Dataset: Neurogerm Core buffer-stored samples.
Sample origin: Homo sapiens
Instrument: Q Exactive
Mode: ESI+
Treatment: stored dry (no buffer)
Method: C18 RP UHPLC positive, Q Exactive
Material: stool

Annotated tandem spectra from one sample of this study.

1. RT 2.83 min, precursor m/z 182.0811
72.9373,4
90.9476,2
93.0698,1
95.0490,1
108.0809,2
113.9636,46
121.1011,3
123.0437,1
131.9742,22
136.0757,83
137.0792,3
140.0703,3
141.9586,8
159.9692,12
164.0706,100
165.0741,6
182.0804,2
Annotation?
Likely formula C9H11NO3 ([M+H]+, ion C9H12NO3+). (p = 0.90).
Annotated peaks: 136.0757 = C8H10NO+ loss of CH2O2; 164.0706 = C9H10NO2+ loss of H2O; 182.0804 = C9H12NO3+ (precursor)

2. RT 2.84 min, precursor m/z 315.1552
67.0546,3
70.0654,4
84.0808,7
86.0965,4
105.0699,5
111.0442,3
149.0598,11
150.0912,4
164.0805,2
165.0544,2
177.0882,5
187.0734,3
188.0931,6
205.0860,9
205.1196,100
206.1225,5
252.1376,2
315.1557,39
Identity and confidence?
No confident match or formula.

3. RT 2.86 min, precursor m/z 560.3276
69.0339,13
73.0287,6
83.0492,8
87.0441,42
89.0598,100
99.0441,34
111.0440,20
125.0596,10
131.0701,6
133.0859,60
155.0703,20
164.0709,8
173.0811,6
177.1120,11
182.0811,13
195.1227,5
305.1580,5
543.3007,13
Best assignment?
Likely formula C24H46O13 ([M+NH4]+, ion C24H50NO13+). (p = 0.98).
Annotated peaks: 69.0339 = C4H5O+; 73.0287 = C3H5O2+; 83.0492 = C5H7O+; 87.0441 = C4H7O2+; 89.0598 = C4H9O2+; 99.0441 = C5H7O2+; 111.0440 = C6H7O2+; 125.0596 = C7H9O2+; 131.0701 = C6H11O3+; 133.0859 = C6H13O3+; 155.0703 = C8H11O3+; 164.0709 = C9H10NO2+; 173.0811 = C8H13O4+; 177.1120 = C8H17O4+; 182.0811 = C9H12NO3+; 195.1227 = C8H19O5+; 305.1580 = C14H25O7+; 543.3007 = C24H47O13+ loss of NH3

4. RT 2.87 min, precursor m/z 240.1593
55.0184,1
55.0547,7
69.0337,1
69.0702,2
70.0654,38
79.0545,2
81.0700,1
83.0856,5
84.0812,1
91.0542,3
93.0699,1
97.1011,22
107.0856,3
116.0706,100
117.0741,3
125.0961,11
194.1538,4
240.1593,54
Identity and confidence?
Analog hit: 3-hydroxylauroyl proline | CCCCCCCCCC(O)CC(=O)N1CCCC1C(=O)O | [M+H-H2O]+ | delta -56.0626 | -C4H8. Ion formula C13H22NO3+. The link is tentative.
Annotated peaks: 55.0184 = C3H3O+; 55.0547 = C4H7+; 69.0702 = C5H9+; 70.0654 = C4H8N+; 79.0545 = C6H7+; 81.0700 = C6H9+; 83.0856 = C6H11+; 93.0699 = C7H9+; 97.1011 = C7H13+; 107.0856 = C8H11+; 116.0706 = C5H10NO2+; 125.0961 = C8H13O+; 194.1538 = C12H20NO+ loss of CH2O2; 240.1593 = C13H22NO3+ (precursor)

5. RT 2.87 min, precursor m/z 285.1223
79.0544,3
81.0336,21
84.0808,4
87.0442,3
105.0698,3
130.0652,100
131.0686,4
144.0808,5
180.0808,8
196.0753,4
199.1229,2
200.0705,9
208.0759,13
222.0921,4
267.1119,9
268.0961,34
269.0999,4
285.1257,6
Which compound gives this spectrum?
[M+H]+ of C16H16N2O3; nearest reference O=C(O)C(Cc1c[nH]c2ccccc12)NCc1ccco1, or a close isomer.
Annotated peaks: 81.0336 = C5H5O+; 130.0652 = C9H8N+; 144.0808 = C10H10N+; 180.0808 = C13H10N+; 196.0753 = C13H10NO+ loss of C3H7NO2; 200.0705 = C12H10NO2+ loss of C4H7NO; 208.0759 = C14H10NO+ loss of C2H7NO2; 222.0921 = C15H12NO+ loss of CH5NO2; 268.0961 = C16H14NO3+ loss of NH3; 285.1257 = C16H17N2O3+ (precursor)

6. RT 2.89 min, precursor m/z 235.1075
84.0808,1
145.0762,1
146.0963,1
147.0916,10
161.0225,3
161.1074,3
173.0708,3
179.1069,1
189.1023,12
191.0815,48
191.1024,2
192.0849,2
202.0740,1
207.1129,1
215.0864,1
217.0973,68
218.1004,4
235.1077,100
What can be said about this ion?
Composition C12H15N2O3+; not identified further. (p = 1.00).
Annotated peaks: 147.0916 = C9H11N2+ loss of C3H4O3; 161.0225 = C9H5O3+ loss of C3H10N2; 161.1074 = C10H13N2+ loss of C2H2O3; 189.1023 = C11H13N2O+ loss of CH2O2; 191.0815 = C10H11N2O2+ loss of C2H4O; 217.0973 = C12H13N2O2+ loss of H2O; 235.1077 = C12H15N2O3+ (precursor)

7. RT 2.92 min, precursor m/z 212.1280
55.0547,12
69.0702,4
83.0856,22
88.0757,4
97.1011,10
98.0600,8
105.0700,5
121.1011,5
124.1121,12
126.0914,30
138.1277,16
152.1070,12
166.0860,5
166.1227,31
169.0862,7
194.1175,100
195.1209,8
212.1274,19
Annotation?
Likely formula C11H17NO3 ([M+H]+, ion C11H18NO3+). (p = 0.84).
Annotated peaks: 55.0547 = C4H7+; 69.0702 = C5H9+; 83.0856 = C6H11+; 88.0757 = C4H10NO+; 97.1011 = C7H13+; 98.0600 = C5H8NO+; 105.0700 = C8H9+; 121.1011 = C9H13+ loss of C2H5NO3; 124.1121 = C8H14N+ loss of C3H4O3; 126.0914 = C7H12NO+ loss of C4H6O2; 138.1277 = C9H16N+ loss of C2H2O3; 152.1070 = C9H14NO+ loss of C2H4O2; 166.0860 = C9H12NO2+ loss of C2H6O; 166.1227 = C10H16NO+ loss of CH2O2; 169.0862 = C9H13O3+ loss of C2H5N; 194.1175 = C11H16NO2+ loss of H2O; 212.1274 = C11H18NO3+ (precursor)

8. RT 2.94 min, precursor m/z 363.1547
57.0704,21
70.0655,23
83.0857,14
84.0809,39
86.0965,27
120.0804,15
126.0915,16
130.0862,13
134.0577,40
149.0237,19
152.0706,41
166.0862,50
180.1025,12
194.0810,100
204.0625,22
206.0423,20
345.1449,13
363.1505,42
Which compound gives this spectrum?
Likely formula C18H22N2O6 ([M+H]+, ion C18H23N2O6+). (p = 0.90).
Annotated peaks: 57.0704 = C4H9+; 70.0655 = C4H8N+; 83.0857 = C6H11+; 84.0809 = C5H10N+; 86.0965 = C5H12N+; 120.0804 = C8H10N+; 126.0915 = C7H12NO+; 130.0862 = C6H12NO2+; 149.0237 = C8H5O3+; 152.0706 = C8H10NO2+; 166.0862 = C9H12NO2+; 180.1025 = C10H14NO2+; 194.0810 = C10H12NO3+; 345.1449 = C18H21N2O5+ loss of H2O

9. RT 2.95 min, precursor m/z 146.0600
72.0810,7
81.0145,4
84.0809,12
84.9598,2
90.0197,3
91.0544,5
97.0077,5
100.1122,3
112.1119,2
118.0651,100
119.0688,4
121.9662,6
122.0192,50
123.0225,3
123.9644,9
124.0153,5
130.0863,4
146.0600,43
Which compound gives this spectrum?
Composition C9H8NO+; not identified further. Likely class: Indoles and derivatives. (p = 1.00).
Annotated peaks: 91.0544 = C7H7+ loss of C2HNO; 118.0651 = C8H8N+ loss of CO; 146.0600 = C9H8NO+ (precursor)

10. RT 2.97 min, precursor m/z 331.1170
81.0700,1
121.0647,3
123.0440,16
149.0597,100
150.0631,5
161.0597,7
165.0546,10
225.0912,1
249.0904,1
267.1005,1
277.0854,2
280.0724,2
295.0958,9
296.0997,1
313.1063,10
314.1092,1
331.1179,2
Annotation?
Composition C18H19O6+; not identified further. Likely class: Furanoid lignans. (p = 1.00).
Annotated peaks: 123.0440 = C7H7O2+; 149.0597 = C9H9O2+; 161.0597 = C10H9O2+; 165.0546 = C9H9O3+; 295.0958 = C18H15O4+ loss of 2 H2O; 313.1063 = C18H17O5+ loss of H2O; 331.1179 = C18H19O6+ (precursor)

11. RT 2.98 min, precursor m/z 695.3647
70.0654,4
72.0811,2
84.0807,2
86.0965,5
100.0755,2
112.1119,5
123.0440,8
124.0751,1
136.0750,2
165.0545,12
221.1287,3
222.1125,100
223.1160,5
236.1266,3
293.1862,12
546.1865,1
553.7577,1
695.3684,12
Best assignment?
Composition C37H51N4O9+; not identified further. Likely class: Phenols. (p = 0.99).
Annotated peaks: 70.0654 = C4H8N+; 86.0965 = C5H12N+; 112.1119 = C7H14N+; 123.0440 = C7H7O2+; 165.0545 = C9H9O3+; 222.1125 = C12H16NO3+; 293.1862 = C16H25N2O3+; 695.3684 = C37H51N4O9+ (precursor)

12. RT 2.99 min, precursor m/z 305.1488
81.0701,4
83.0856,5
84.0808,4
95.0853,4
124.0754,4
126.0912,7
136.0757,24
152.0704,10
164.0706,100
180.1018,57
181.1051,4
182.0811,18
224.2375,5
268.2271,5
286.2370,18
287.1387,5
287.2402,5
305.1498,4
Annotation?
Composition C16H21N2O4+; not identified further. Likely class: Pyridines and derivatives. (p = 1.00).
Annotated peaks: 83.0856 = C6H11+; 84.0808 = C5H10N+; 95.0853 = C7H11+; 124.0754 = C7H10NO+; 126.0912 = C7H12NO+; 136.0757 = C8H10NO+; 152.0704 = C8H10NO2+; 164.0706 = C9H10NO2+; 180.1018 = C10H14NO2+; 182.0811 = C9H12NO3+; 287.1387 = C16H19N2O3+ loss of H2O; 305.1498 = C16H21N2O4+ (precursor)

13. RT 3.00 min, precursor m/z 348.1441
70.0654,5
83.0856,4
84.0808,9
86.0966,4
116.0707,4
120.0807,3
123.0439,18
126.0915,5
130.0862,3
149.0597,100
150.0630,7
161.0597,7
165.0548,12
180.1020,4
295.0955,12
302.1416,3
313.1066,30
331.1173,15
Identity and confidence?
Composition C18H22NO6+; not identified further. Likely class: Furanoid lignans. (p = 0.99).
Annotated peaks: 83.0856 = C6H11+; 123.0439 = C7H7O2+; 149.0597 = C9H9O2+; 161.0597 = C10H9O2+; 165.0548 = C9H9O3+; 295.0955 = C18H15O4+ loss of 2 H2O + NH3; 313.1066 = C18H17O5+ loss of H2O + NH3; 331.1173 = C18H19O6+ loss of NH3

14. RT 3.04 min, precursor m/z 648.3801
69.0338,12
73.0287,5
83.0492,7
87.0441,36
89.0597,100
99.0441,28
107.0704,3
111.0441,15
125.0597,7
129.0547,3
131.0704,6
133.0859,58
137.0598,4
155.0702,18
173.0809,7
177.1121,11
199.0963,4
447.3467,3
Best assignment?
Likely formula C28H54O15 ([M+NH4]+, ion C28H58NO15+). (p = 0.97).
Annotated peaks: 69.0338 = C4H5O+; 73.0287 = C3H5O2+; 83.0492 = C5H7O+; 87.0441 = C4H7O2+; 89.0597 = C4H9O2+; 99.0441 = C5H7O2+; 111.0441 = C6H7O2+; 125.0597 = C7H9O2+; 131.0704 = C6H11O3+; 133.0859 = C6H13O3+; 137.0598 = C8H9O2+; 155.0702 = C8H11O3+; 173.0809 = C8H13O4+; 177.1121 = C8H17O4+
Candidates for C28H54O15 [M+NH4]+, with the chance of each: OCCOCCOCCOCCOCCOCCOC1COC2C(OCCOCCOCCOCCOCCO)COC12 (in silico), p=0.14; none of these, p=0.86

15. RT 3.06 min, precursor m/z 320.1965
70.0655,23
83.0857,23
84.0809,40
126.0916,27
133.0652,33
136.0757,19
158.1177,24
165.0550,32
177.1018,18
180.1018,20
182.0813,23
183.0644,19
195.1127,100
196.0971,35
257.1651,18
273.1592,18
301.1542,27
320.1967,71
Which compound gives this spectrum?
Level 4: C17H25N3O3 | [M+H]+.
Annotated peaks: 70.0655 = C4H8N+; 83.0857 = C6H11+; 84.0809 = C5H10N+; 126.0916 = C7H12NO+; 133.0652 = C9H9O+; 136.0757 = C8H10NO+; 158.1177 = C8H16NO2+; 165.0550 = C9H9O3+; 177.1018 = C10H13N2O+; 180.1018 = C10H14NO2+; 182.0813 = C9H12NO3+; 183.0644 = C7H9N3O3+•; 195.1127 = C10H15N2O2+; 196.0971 = C10H14NO3+; 257.1651 = C16H21N2O+ loss of CH5NO2; 273.1592 = C16H21N2O2+ loss of CH5NO; 320.1967 = C17H26N3O3+ (precursor)

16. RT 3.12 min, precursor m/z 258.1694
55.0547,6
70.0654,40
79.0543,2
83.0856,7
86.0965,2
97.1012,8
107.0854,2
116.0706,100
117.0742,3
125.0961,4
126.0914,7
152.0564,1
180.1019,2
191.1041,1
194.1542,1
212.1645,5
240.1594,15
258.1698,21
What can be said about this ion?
Level 3: related to the [M+H]+ ion of 3-hydroxynonanoyl proline, CCCCCCC(O)CC(=O)N1CCCC1C(=O)O, with -CH2 (-14.0157 Da). Ion C13H24NO4+, neutral C13H23NO4. Suggests one CH2 fewer (demethylated form or lower homolog). The scaffold is a hypothesis.
Annotated peaks: 55.0547 = C4H7+; 70.0654 = C4H8N+; 79.0543 = C6H7+; 83.0856 = C6H11+; 97.1012 = C7H13+; 107.0854 = C8H11+; 116.0706 = C5H10NO2+; 125.0961 = C8H13O+; 194.1542 = C12H20NO+ loss of CH2O2 + H2O; 212.1645 = C12H22NO2+ loss of CH2O2; 240.1594 = C13H22NO3+ loss of H2O; 258.1698 = C13H24NO4+ (precursor)

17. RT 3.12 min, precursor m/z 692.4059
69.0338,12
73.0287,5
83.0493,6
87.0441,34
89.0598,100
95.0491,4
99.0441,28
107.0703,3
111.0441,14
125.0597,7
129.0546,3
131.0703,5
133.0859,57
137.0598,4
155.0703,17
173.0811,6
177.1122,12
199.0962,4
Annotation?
Likely formula C30H58O16 ([M+NH4]+, ion C30H62NO16+). (p = 0.97).
Annotated peaks: 69.0338 = C4H5O+; 73.0287 = C3H5O2+; 83.0493 = C5H7O+; 87.0441 = C4H7O2+; 89.0598 = C4H9O2+; 99.0441 = C5H7O2+; 111.0441 = C6H7O2+; 125.0597 = C7H9O2+; 131.0703 = C6H11O3+; 133.0859 = C6H13O3+; 155.0703 = C8H11O3+; 173.0811 = C8H13O4+; 177.1122 = C8H17O4+

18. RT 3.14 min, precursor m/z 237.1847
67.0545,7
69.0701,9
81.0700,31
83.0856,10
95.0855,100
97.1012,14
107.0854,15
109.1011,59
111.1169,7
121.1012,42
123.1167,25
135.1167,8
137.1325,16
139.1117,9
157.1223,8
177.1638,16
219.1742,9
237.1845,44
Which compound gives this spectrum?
Composition C15H25O2+; not identified further. (p = 1.00).
Annotated peaks: 67.0545 = C5H7+; 69.0701 = C5H9+; 81.0700 = C6H9+; 83.0856 = C6H11+; 95.0855 = C7H11+; 97.1012 = C7H13+; 107.0854 = C8H11+; 109.1011 = C8H13+; 111.1169 = C8H15+; 121.1012 = C9H13+; 123.1167 = C9H15+; 135.1167 = C10H15+; 137.1325 = C10H17+; 139.1117 = C9H15O+ loss of C6H10O; 157.1223 = C9H17O2+ loss of C6H8; 177.1638 = C13H21+ loss of C2H4O2; 219.1742 = C15H23O+ loss of H2O; 237.1845 = C15H25O2+ (precursor)

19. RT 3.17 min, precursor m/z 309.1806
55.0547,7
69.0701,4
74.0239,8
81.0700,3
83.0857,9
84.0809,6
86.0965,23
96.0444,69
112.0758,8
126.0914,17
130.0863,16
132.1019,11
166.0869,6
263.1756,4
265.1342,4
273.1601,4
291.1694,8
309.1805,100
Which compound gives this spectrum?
Composition C16H25N2O4+; not identified further. (p = 0.97).
Annotated peaks: 55.0547 = C4H7+; 69.0701 = C5H9+; 74.0239 = C2H4NO2+; 81.0700 = C6H9+; 83.0857 = C6H11+; 84.0809 = C5H10N+; 86.0965 = C5H12N+; 96.0444 = C5H6NO+; 112.0758 = C6H10NO+; 126.0914 = C7H12NO+; 130.0863 = C6H12NO2+; 132.1019 = C6H14NO2+; 166.0869 = C9H12NO2+; 263.1756 = C15H23N2O2+ loss of CH2O2; 273.1601 = C16H21N2O2+ loss of 2 H2O; 291.1694 = C16H23N2O3+ loss of H2O; 309.1805 = C16H25N2O4+ (precursor)

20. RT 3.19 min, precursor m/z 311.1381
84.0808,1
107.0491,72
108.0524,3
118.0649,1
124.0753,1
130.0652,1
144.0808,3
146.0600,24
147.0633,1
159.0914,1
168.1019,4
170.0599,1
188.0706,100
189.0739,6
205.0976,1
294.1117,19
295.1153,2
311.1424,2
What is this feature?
Level 3: C18H18N2O3 | [M+H]+ | c1cccc(CNC(Cc2c[nH]c3ccccc23)C(=O)O)c1O or isomer.
Annotated peaks: 107.0491 = C7H7O+; 118.0649 = C8H8N+; 130.0652 = C9H8N+; 144.0808 = C10H10N+; 146.0600 = C9H8NO+; 159.0914 = C10H11N2+; 170.0599 = C11H8NO+; 188.0706 = C11H10NO2+; 205.0976 = C11H13N2O2+; 294.1117 = C18H16NO3+ loss of NH3; 311.1424 = C18H19N2O3+ (precursor)

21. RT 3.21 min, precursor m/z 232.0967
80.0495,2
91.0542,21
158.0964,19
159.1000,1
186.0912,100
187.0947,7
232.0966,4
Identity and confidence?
Likely formula C13H13NO3 ([M+H]+, ion C13H14NO3+). (p = 0.89).
Annotated peaks: 91.0542 = C7H7+; 158.0964 = C11H12N+ loss of C2H2O3; 186.0912 = C12H12NO+ loss of CH2O2; 232.0966 = C13H14NO3+ (precursor)

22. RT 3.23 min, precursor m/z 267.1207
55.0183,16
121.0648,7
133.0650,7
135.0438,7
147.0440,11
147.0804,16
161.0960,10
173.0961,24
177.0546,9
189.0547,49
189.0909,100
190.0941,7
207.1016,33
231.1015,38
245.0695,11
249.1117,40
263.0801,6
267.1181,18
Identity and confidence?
Likely formula C14H18O5 ([M+H]+, ion C14H19O5+). (p = 0.95).
Annotated peaks: 55.0183 = C3H3O+; 121.0648 = C8H9O+; 133.0650 = C9H9O+; 135.0438 = C8H7O2+; 147.0440 = C9H7O2+; 147.0804 = C10H11O+; 161.0960 = C11H13O+; 173.0961 = C12H13O+ loss of C2H6O4; 177.0546 = C10H9O3+ loss of C4H10O2; 189.0547 = C11H9O3+ loss of C3H10O2; 189.0909 = C12H13O2+ loss of C2H6O3; 207.1016 = C12H15O3+ loss of C2H4O2; 231.1015 = C14H15O3+ loss of 2 H2O; 249.1117 = C14H17O4+ loss of H2O
Candidates for C14H18O5 [M+H]+, with the chance of each: CC(C)(O)C1Cc2c(ccc(CCC(=O)O)c2O)O1, p=0.17; CC(C)(O)C1Cc2ccc(CCC(=O)O)c(O)c2O1, p=0.06; CC(C)(O)C1Cc2cc(CCC(=O)O)c(O)cc2O1 (in silico), p=0.04; CC1(C)Oc2cc(O)c(CCC(=O)O)cc2CC1O, p=0.04; none of these, p=0.69

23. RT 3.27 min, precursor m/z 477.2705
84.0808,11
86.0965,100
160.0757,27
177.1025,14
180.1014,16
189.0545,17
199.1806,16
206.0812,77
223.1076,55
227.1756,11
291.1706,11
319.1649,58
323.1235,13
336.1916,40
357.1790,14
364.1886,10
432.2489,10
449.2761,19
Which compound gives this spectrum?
Likely formula C24H36N4O6 ([M+H]+, ion C24H37N4O6+). Likely class: Carboxylic acids and derivatives. (p = 0.96).
Annotated peaks: 84.0808 = C5H10N+; 86.0965 = C5H12N+; 160.0757 = C10H10NO+; 177.1025 = C10H13N2O+; 180.1014 = C10H14NO2+; 189.0545 = C11H9O3+; 199.1806 = C11H23N2O+; 206.0812 = C11H12NO3+; 223.1076 = C11H15N2O3+; 227.1756 = C12H23N2O2+; 291.1706 = C16H23N2O3+; 319.1649 = C17H23N2O4+; 323.1235 = C15H19N2O6+; 336.1916 = C17H26N3O4+; 432.2489 = C23H34N3O5+ loss of CH3NO; 449.2761 = C23H37N4O5+ loss of CO

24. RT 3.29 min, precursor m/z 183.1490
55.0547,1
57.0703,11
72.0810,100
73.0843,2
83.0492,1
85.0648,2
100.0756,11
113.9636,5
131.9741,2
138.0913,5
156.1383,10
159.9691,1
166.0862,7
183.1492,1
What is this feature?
Composition C10H19N2O+; not identified further. (p = 1.00).
Annotated peaks: 57.0703 = C4H9+; 72.0810 = C4H10N+; 100.0756 = C5H10NO+ loss of C5H9N; 138.0913 = C8H12NO+ loss of C2H7N; 156.1383 = C9H18NO+ loss of HCN; 183.1492 = C10H19N2O+ (precursor)

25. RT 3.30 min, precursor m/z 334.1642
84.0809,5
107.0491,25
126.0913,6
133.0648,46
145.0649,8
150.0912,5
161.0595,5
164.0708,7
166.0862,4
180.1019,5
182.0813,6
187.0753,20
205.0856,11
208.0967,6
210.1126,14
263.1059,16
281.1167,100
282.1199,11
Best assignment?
Likely formula C18H20O5 ([M+NH4]+, ion C18H24NO5+). (p = 0.95).
Annotated peaks: 107.0491 = C7H7O+; 133.0648 = C9H9O+; 145.0649 = C10H9O+; 150.0912 = C9H12NO+; 161.0595 = C10H9O2+; 164.0708 = C9H10NO2+; 166.0862 = C9H12NO2+; 180.1019 = C10H14NO2+; 182.0813 = C9H12NO3+; 187.0753 = C12H11O2+; 205.0856 = C12H13O3+; 208.0967 = C11H14NO3+; 210.1126 = C11H16NO3+; 263.1059 = C18H15O2+ loss of H9NO3; 281.1167 = C18H17O3+ loss of 2 H2O + NH3

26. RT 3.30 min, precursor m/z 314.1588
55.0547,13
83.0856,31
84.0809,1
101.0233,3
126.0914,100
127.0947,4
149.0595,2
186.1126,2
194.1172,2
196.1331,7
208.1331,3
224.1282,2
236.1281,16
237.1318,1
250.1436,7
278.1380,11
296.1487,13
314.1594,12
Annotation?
Composition C15H24NO6+; not identified further. Likely class: Carboxylic acids and derivatives. (p = 0.97).
Annotated peaks: 55.0547 = C4H7+; 83.0856 = C6H11+; 126.0914 = C7H12NO+; 196.1331 = C11H18NO2+; 236.1281 = C13H18NO3+ loss of C2H6O3; 250.1436 = C14H20NO3+ loss of CH2O2 + H2O; 278.1380 = C15H20NO4+ loss of 2 H2O; 296.1487 = C15H22NO5+ loss of H2O; 314.1594 = C15H24NO6+ (precursor)

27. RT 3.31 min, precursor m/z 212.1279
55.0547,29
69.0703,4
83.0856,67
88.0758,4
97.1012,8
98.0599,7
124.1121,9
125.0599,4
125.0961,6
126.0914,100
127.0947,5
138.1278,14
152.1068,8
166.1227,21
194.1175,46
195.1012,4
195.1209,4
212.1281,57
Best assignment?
Likely formula C11H17NO3 ([M+H]+, ion C11H18NO3+). (p = 0.86).
Annotated peaks: 55.0547 = C4H7+; 83.0856 = C6H11+; 97.1012 = C7H13+; 98.0599 = C5H8NO+; 124.1121 = C8H14N+ loss of C3H4O3; 125.0599 = C7H9O2+ loss of C4H9NO; 125.0961 = C8H13O+ loss of C3H5NO2; 126.0914 = C7H12NO+ loss of C4H6O2; 138.1278 = C9H16N+ loss of C2H2O3; 152.1068 = C9H14NO+ loss of C2H4O2; 166.1227 = C10H16NO+ loss of CH2O2; 194.1175 = C11H16NO2+ loss of H2O; 212.1281 = C11H18NO3+ (precursor)

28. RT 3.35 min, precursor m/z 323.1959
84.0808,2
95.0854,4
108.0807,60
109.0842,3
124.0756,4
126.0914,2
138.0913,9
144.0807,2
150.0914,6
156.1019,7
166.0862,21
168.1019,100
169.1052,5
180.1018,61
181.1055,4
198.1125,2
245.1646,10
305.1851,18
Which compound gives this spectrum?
Best ion formula, uncertain: C17H27N2O4+. (p = 0.64).
Annotated peaks: 108.0807 = C7H10N+; 124.0756 = C7H10NO+; 138.0913 = C8H12NO+; 150.0914 = C9H12NO+; 156.1019 = C8H14NO2+; 166.0862 = C9H12NO2+; 168.1019 = C9H14NO2+; 180.1018 = C10H14NO2+; 245.1646 = C15H21N2O+ loss of C2H6O3; 305.1851 = C17H25N2O3+ loss of H2O

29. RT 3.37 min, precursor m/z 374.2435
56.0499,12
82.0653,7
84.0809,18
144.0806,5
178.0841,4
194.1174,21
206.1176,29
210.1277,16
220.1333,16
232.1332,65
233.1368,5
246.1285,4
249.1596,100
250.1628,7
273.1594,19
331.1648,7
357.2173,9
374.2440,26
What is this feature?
Likely formula C21H31N3O3 ([M+H]+, ion C21H32N3O3+). (p = 0.84).
Annotated peaks: 56.0499 = C3H6N+; 82.0653 = C5H8N+; 84.0809 = C5H10N+; 144.0806 = C10H10N+; 194.1174 = C11H16NO2+; 206.1176 = C12H16NO2+; 210.1277 = C15H16N+; 220.1333 = C13H18NO2+; 232.1332 = C14H18NO2+; 246.1285 = C18H16N+; 249.1596 = C14H21N2O2+; 273.1594 = C16H21N2O2+; 357.2173 = C21H29N2O3+ loss of NH3; 374.2440 = C21H32N3O3+ (precursor)
